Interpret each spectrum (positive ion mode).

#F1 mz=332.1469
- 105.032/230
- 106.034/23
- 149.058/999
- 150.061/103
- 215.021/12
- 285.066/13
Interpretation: C18H18O5, seen as [M+NH4]+; assigned to Diethylene glycol dibenzoate, O=C(OCCOCCOC(=O)c1ccccc1)c1ccccc1. Class: Benzene and substituted derivatives. Confidence 0.97. RT = 4.2 min.
Assigned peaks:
  105.032: C7H5O+ benzoyl
  149.058: C9H9O2+
Chance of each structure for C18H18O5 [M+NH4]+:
  Diethylene glycol dibenzoate, O=C(OCCOCCOC(=O)c1ccccc1)c1ccccc1: 97%
  none of these: 3%

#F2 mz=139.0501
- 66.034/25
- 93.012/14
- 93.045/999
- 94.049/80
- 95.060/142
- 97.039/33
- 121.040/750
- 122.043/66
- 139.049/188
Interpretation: [M+H]+ of Urocanic acid (C6H6N2O2); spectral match. C(=O)(O)C=Cc1cnc[nH]1. Class: Organoheterocyclic compounds / Azoles. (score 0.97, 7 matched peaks). RT = 0.3 min.
Assigned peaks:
  66.034: C4H4N+ (loss of C2H3NO2)
  93.045: C5H5N2+ (loss of CH2O2)
  95.060: C5H7N2+ (loss of CO2)
  97.039: C4H5N2O+ (loss of C2H2O)
  121.040: C6H5N2O+ (loss of H2O)
  139.049: precursor

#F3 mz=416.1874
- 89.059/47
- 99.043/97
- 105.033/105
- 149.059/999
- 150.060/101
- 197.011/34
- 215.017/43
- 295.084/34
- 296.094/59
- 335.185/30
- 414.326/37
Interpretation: Likely formula C19H26O9 ([M+NH4]+, ion C19H30NO9+). Class: Benzene and substituted derivatives. Confidence 0.97. RT = 4.5 min.
Assigned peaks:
  89.059: C4H9O2+
  99.043: C5H7O2+
  105.033: C7H5O+
  149.059: C9H9O2+
  215.017: C8H7O7+
Chance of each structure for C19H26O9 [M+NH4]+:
  O=C(O)CCC(=O)OCCOCCOCCOCCOC(=O)c1ccccc1 (in silico): 21%
  none of these: 79%

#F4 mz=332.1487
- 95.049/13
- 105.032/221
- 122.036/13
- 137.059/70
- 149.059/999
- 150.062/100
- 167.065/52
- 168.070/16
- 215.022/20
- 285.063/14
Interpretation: C18H18O5, seen as [M+NH4]+; assigned to Diethylene glycol dibenzoate, O=C(OCCOCCOC(=O)c1ccccc1)c1ccccc1. Class: Benzene and substituted derivatives. Confidence 0.97. RT = 2.3 min.
Assigned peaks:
  105.032: C7H5O+ benzoyl
  137.059: C8H9O2+
  149.059: C9H9O2+
Chance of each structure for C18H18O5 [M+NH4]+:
  Diethylene glycol dibenzoate, O=C(OCCOCCOC(=O)c1ccccc1)c1ccccc1: 97%
  none of these: 3%

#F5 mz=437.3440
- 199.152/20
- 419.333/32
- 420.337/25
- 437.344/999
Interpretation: Ion formula C30H45O2+; adduct and structure open. Confidence 0.96. RT = 8.9 min.
Assigned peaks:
  419.333: C30H43O+ (loss of H2O)
  437.344: precursor

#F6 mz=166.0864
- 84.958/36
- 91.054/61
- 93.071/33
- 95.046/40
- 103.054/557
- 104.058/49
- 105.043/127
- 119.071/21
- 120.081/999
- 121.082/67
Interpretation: Phenylalanine, C9H11NO2, [M+H]+, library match (level 2). SMILES NC(Cc1ccccc1)C(=O)O. Belongs to Organic acids and derivatives > Carboxylic acids and derivatives. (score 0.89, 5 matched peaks). RT = 0.6 min.
Assigned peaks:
  91.054: C7H7+ benzyl/tropylium
  93.071: C7H9+ (loss of C2H3NO2)
  103.054: C8H7+ (loss of CH5NO2)
  120.081: C8H10N+ phenylalanine immonium

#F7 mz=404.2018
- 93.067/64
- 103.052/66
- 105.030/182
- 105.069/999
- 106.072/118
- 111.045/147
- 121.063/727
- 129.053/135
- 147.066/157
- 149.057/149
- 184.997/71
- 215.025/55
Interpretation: Likely formula C22H26O6 ([M+NH4]+, ion C22H30NO6+). Confidence 0.93. RT = 5.3 min.
Assigned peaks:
  105.069: C8H9+
  111.045: C6H7O2+
  121.063: C8H9O+
  147.066: C6H11O4+
Chance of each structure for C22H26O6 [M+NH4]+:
  Cc1ccc(C2OC3COC(c4ccc(C)cc4)OC3C(C(O)CO)O2)cc1: 47%
  Cc1ccc(C2OCC(C(O)C(O)C3COC(c4ccc(C)cc4)O3)O2)cc1: 9%
  Cc1ccccc1C1OC2COC(c3ccccc3C)OC2C(C(O)CO)O1: 4%
  Cc1ccc(C2OCC(C3OC(c4ccc(C)cc4)OC3C(O)CO)O2)cc1: 3%
  none of these: 37%

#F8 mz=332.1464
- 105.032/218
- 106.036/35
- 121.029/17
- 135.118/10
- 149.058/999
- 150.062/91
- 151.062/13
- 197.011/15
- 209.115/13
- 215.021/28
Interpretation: C18H18O5, seen as [M+NH4]+; assigned to Diethylene glycol dibenzoate, O=C(OCCOCCOC(=O)c1ccccc1)c1ccccc1. Class: Benzene and substituted derivatives. Confidence 0.97. RT = 4.3 min.
Assigned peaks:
  105.032: C7H5O+ benzoyl
  149.058: C9H9O2+
Chance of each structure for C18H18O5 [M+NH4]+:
  Diethylene glycol dibenzoate, O=C(OCCOCCOC(=O)c1ccccc1)c1ccccc1: 97%
  none of these: 3%

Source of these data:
Sample origin: Homo sapiens
Instrument: maXis
Study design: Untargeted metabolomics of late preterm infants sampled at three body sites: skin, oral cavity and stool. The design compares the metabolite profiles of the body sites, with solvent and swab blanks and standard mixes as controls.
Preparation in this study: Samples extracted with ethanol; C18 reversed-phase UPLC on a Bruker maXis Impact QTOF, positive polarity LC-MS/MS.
Method: C18 RP-UPLC maXis Impact positive mode
Clinical group: healthy late preterm infant
Material: skin swab
Tags: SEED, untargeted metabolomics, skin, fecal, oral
